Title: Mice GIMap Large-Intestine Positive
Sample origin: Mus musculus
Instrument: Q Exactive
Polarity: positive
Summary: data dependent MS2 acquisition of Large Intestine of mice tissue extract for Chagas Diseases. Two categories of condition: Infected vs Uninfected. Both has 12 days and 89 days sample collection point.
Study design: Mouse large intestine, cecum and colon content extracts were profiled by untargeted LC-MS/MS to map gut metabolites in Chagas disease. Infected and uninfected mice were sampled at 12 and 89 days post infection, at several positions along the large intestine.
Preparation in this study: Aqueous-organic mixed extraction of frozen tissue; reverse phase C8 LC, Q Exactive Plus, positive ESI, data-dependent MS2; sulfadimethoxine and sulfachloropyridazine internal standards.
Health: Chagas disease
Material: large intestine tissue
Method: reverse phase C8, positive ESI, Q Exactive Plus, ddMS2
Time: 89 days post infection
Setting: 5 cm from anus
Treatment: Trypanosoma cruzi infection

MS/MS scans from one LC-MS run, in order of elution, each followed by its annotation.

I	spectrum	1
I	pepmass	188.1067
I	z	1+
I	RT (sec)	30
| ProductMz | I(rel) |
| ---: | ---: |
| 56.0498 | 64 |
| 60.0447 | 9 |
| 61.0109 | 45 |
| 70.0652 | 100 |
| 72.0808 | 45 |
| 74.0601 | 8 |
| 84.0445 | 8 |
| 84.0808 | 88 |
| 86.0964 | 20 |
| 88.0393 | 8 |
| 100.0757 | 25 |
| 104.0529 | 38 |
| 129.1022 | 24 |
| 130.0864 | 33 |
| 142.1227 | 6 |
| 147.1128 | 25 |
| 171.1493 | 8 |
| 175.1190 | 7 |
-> Ion formula C12H14NO+; adduct and structure open. This ion alone may not settle the call. (p = 0.93).
Fragment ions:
  56.0498 C3H6N+
  60.0447 C2H6NO+
  70.0652 C4H8N+
  72.0808 C4H10N+
  74.0601 C3H8NO+
  84.0445 C4H6NO+
  84.0808 C5H10N+
  100.0757 C5H10NO+

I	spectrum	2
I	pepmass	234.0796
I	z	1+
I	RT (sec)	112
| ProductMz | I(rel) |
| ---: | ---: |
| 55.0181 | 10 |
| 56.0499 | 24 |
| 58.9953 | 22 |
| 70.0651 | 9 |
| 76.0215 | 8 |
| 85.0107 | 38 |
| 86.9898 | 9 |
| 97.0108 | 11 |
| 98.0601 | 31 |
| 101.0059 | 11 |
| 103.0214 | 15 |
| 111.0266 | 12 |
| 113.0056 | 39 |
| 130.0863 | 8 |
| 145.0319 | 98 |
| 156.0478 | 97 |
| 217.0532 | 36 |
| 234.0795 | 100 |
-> Ion formula C9H16NO4S+; adduct and structure open. Class: Carboxylic acids and derivatives. (p = 0.98).
Fragment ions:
  55.0181 C3H3O+
  56.0499 C3H6N+
  58.9953 C2H3S+
  70.0651 C4H8N+
  76.0215 C2H6NS+
  85.0107 C4H5S+
  86.9898 C3H3OS+
  97.0108 C5H5S+
  98.0601 C5H8NO+
  101.0059 C4H5OS+
  103.0214 C4H7OS+
  111.0266 C6H7S+
  113.0056 C5H5OS+
  130.0863 C6H12NO2+
  145.0319 C6H9O2S+
  156.0478 C7H10NOS+
  217.0532 C9H13O4S+
  234.0795 precursor

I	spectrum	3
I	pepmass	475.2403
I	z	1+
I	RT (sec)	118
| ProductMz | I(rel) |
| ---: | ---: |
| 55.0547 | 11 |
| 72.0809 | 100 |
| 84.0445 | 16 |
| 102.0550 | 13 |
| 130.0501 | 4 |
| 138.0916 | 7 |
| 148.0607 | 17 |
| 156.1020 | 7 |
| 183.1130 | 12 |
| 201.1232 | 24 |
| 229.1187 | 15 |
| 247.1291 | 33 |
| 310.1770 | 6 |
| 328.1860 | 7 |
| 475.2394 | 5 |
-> Ion C20H35N4O9+, likely [M+H]+ of C20H34N4O9; structure open. Class: Polypeptides. (p = 1.00).
Fragment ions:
  55.0547 C4H7+
  72.0809 C4H10N+
  84.0445 C4H6NO+
  102.0550 C4H8NO2+
  138.0916 C8H12NO+
  148.0607 C5H10NO4+
  156.1020 C8H14NO2+
  183.1130 C9H15N2O2+
  201.1232 C9H17N2O3+
  229.1187 C10H17N2O4+
  247.1291 C10H19N2O5+
  310.1770 C15H24N3O4+
  328.1860 C15H26N3O5+
  475.2394 precursor
Possible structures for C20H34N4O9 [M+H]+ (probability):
  CC(C)C(NC(=O)C(N)CCC(=O)O)C(=O)NC(C(=O)NC(CCC(=O)O)C(=O)O)C(C)C (in silico) (20%)
  something else (80%)

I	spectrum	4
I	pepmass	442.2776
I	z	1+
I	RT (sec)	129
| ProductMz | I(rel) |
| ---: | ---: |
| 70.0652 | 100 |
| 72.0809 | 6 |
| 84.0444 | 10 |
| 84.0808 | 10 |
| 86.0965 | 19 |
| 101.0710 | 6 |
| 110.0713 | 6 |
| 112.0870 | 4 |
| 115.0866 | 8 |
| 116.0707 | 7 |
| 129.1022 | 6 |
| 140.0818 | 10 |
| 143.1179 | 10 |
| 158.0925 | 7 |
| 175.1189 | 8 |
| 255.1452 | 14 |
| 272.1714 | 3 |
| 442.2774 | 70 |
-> Ion C19H36N7O5+, likely [M+H]+ of C19H35N7O5; structure open. Class: Polypeptides. (p = 0.98).
Fragment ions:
  70.0652 C4H8N+
  72.0809 C4H10N+
  84.0444 C4H6NO+
  84.0808 C5H10N+
  86.0965 C5H12N+
  101.0710 C4H9N2O+
  110.0713 C5H8N3+
  112.0870 C5H10N3+
  115.0866 C5H11N2O+
  116.0707 C5H10NO2+
  129.1022 C6H13N2O+
  140.0818 C6H10N3O+
  143.1179 C7H15N2O+
  158.0925 C6H12N3O2+
  175.1189 C6H15N4O2+
  255.1452 C11H19N4O3+
  442.2774 precursor

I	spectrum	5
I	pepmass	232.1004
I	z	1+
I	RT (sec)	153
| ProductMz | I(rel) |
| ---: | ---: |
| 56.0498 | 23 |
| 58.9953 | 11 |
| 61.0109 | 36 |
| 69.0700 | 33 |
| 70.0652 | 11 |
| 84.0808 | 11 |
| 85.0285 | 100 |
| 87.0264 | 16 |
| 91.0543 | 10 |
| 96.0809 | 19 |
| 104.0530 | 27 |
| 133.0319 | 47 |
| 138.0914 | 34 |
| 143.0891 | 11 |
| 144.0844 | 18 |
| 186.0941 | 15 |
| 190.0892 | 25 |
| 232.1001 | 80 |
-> Ion formula C10H18NO3S+; adduct and structure open. Class: Carboxylic acids and derivatives. (p = 0.96).
Fragment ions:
  56.0498 C3H6N+
  58.9953 C2H3S+
  61.0109 C2H5S+
  69.0700 C5H9+
  70.0652 C4H8N+
  84.0808 C5H10N+
  85.0285 C4H5O2+
  87.0264 C4H7S+
  91.0543 C7H7+
  96.0809 C6H10N+
  104.0530 C4H10NS+
  133.0319 C5H9O2S+
  138.0914 C8H12NO+
  143.0891 C8H15S+
  144.0844 C7H14NS+
  186.0941 C9H16NOS+
  190.0892 C8H16NO2S+
  232.1001 precursor
Possible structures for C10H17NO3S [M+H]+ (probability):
  CSCCC(NC(C)=CC(C)=O)C(=O)O (in silico) (17%)
  something else (83%)

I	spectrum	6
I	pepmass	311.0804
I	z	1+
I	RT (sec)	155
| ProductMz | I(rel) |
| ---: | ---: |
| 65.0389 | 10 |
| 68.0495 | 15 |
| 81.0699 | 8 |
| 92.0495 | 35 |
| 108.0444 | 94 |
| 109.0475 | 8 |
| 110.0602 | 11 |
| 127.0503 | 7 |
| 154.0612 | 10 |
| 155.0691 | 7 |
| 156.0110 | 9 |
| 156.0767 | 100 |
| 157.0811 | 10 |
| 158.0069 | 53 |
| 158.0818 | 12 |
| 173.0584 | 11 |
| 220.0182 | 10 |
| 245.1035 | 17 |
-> C12H14N4O4S, [M+H]+: Sulfadimethoxine or an isomer (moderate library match). O=S(=O)(Nc1cc(OC)nc(OC)n1)c1ccc(N)cc1 Alternative with the same formula: Sulfadoxine (COc1ncnc(NS(=O)(=O)c2ccc(N)cc2)c1OC). (Benzenoids / Benzene and substituted derivatives).
Fragment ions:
  65.0389 C5H5+
  68.0495 C4H6N+
  92.0495 C6H6N+
  108.0444 C6H6NO+
  110.0602 C6H8NO+
  127.0503 C5H7N2O2+
  154.0612 C6H8N3O2+
  156.0110 C6H6NO2S+
  156.0767 C6H10N3O2+
  173.0584 C9H7N3O+•
  245.1035 C12H13N4O2+

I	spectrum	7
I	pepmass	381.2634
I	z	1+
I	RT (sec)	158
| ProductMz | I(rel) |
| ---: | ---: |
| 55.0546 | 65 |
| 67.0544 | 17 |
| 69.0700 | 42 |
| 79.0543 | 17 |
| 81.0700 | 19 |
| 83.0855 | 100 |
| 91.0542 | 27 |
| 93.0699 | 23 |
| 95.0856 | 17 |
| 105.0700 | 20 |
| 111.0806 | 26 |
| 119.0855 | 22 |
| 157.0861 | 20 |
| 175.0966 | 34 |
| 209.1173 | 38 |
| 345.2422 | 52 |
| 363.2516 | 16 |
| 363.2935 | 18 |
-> Formula only (level 4): ion C22H37O5+; adduct uncertain.
Fragment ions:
  55.0546 C4H7+
  67.0544 C5H7+
  69.0700 C5H9+
  79.0543 C6H7+
  81.0700 C6H9+
  83.0855 C6H11+
  91.0542 C7H7+
  93.0699 C7H9+
  95.0856 C7H11+
  105.0700 C8H9+
  111.0806 C7H11O+
  119.0855 C9H11+
  157.0861 C8H13O3+
  175.0966 C8H15O4+
  209.1173 C12H17O3+
  345.2422 C22H33O3+

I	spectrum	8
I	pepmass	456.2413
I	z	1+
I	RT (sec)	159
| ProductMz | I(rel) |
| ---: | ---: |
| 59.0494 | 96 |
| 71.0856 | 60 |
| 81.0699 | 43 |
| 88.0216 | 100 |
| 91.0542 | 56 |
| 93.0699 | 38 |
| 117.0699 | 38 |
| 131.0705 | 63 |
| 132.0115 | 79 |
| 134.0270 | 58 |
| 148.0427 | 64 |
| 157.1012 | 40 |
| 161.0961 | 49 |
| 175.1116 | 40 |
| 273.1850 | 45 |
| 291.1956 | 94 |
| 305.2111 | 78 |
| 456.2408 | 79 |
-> Ion formula C23H38NO6S+; adduct and structure open. (p = 0.99).
Fragment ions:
  59.0494 C3H7O+
  71.0856 C5H11+
  81.0699 C6H9+
  88.0216 C3H6NS+
  91.0542 C7H7+
  93.0699 C7H9+
  117.0699 C9H9+
  131.0705 C6H11O3+
  132.0115 C4H6NO2S+
  134.0270 C4H8NO2S+
  148.0427 C5H10NO2S+
  157.1012 C12H13+
  161.0961 C11H13O+
  175.1116 C12H15O+
  273.1850 C18H25O2+
  291.1956 C18H27O3+
  305.2111 C19H29O3+
  456.2408 precursor

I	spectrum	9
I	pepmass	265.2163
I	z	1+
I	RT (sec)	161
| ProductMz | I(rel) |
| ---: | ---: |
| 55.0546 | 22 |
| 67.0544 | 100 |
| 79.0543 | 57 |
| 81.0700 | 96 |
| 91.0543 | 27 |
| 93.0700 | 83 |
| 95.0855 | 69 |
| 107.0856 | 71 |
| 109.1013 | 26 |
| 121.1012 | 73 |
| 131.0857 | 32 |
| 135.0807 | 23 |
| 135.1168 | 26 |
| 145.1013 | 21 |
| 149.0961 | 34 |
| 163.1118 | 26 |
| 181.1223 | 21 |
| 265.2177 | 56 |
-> Ion formula C17H29O2+; adduct and structure open. Class: Fatty Acyls. (p = 1.00).
Fragment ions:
  55.0546 C4H7+
  67.0544 C5H7+
  79.0543 C6H7+
  81.0700 C6H9+
  91.0543 C7H7+
  93.0700 C7H9+
  95.0855 C7H11+
  107.0856 C8H11+
  109.1013 C8H13+
  121.1012 C9H13+
  131.0857 C10H11+
  135.0807 C9H11O+
  135.1168 C10H15+
  145.1013 C11H13+
  149.0961 C10H13O+
  163.1118 C11H15O+
  181.1223 C11H17O2+
  265.2177 precursor

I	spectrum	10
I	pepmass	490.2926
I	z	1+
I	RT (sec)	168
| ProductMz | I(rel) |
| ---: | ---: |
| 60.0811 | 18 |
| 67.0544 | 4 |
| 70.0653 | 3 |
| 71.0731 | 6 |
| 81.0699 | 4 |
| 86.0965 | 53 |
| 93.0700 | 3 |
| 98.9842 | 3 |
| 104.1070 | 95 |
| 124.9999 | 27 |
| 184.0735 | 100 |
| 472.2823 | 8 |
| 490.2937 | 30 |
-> Ion C24H45NO7P+, likely [M+H]+ of C24H44NO7P; structure open. Class: Glycerophospholipids. (p = 0.96).
Fragment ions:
  60.0811 C3H10N+
  86.0965 C5H12N+
  104.1070 C5H14NO+
  124.9999 C2H6O4P+
  184.0735 C5H15NO4P+
  472.2823 C24H43NO6P+
  490.2937 precursor

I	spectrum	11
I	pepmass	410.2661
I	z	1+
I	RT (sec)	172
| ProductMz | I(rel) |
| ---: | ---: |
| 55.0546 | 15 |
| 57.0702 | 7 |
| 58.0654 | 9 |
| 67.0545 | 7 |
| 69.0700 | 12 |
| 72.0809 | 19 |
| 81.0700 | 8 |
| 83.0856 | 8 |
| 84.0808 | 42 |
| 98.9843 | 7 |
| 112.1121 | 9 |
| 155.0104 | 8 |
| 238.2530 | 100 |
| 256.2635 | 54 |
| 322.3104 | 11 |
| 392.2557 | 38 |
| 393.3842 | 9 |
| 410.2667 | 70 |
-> [M+H]+ of LPE O-14:1, C19H40NO6P. (p = 0.90).
Fragment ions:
  55.0546 C4H7+
  57.0702 C4H9+
  58.0654 C3H8N+
  67.0545 C5H7+
  69.0700 C5H9+
  72.0809 C4H10N+
  81.0700 C6H9+
  83.0856 C6H11+
  84.0808 C5H10N+
  98.9843 H4O4P+
  112.1121 C7H14N+
  155.0104 C3H8O5P+
  238.2530 C16H32N+
  256.2635 C16H34NO+
  392.2557 C19H39NO5P+
  410.2667 precursor

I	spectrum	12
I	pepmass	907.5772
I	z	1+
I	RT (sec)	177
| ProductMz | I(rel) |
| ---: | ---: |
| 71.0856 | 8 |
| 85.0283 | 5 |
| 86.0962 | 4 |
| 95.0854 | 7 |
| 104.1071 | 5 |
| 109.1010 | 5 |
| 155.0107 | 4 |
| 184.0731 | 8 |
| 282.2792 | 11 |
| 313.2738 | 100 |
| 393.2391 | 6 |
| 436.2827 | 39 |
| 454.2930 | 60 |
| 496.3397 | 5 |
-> Ion formula C42H89N2O14P2+; adduct and structure open. Class: Glycerophospholipids. (p = 0.99).
Fragment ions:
  71.0856 C5H11+
  85.0283 C4H5O2+
  86.0962 C5H12N+
  95.0854 C7H11+
  104.1071 C5H14NO+
  109.1010 C8H13+
  155.0107 C3H8O5P+
  184.0731 C5H15NO4P+
  282.2792 C18H36NO+
  313.2738 C19H37O3+
  436.2827 C21H43NO6P+
  454.2930 C21H45NO7P+
  496.3397 C24H51NO7P+
